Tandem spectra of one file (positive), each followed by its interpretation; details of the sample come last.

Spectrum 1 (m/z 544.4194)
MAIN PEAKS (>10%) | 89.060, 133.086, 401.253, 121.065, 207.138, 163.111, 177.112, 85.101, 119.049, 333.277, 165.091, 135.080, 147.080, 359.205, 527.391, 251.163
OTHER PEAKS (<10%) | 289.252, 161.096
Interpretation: C30H58NO7+; most likely C30H54O7 as [M+NH4]+. No structure assigned. Observed at 6.4 min.

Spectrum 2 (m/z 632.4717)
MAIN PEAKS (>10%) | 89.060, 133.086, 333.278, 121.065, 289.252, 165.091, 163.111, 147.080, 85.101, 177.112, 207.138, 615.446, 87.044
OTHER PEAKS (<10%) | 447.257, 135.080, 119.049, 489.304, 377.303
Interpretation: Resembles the [M+NH4]+ spectrum of Nonoxynol-9 (CCCCCCCCCc1ccc(OCCOCCOCCOCCOCCOCCOCCOCCOCCO)cc1, m/z 634.4525); the precursor differs by +CH2 -O. Ion C34H66NO9+, neutral C34H62O9. Treat the relationship as a lead only. Observed at 6.3 min.

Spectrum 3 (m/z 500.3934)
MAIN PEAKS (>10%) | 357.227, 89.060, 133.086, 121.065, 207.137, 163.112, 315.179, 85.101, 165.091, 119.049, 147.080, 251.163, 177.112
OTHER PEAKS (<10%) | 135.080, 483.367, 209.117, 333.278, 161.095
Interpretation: The ion is C28H54NO6+. Observed at 6.4 min.

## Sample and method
Source: Homo sapiens
Mass spectrometer: Q Exactive
Study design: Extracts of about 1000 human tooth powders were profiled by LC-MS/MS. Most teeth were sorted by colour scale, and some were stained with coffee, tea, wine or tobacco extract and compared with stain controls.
Clinical group: no disease reported
Material: tooth powder
Method: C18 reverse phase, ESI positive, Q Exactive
Extract: methanol-water (1:1)
Dataset: phase2 1000 teeth
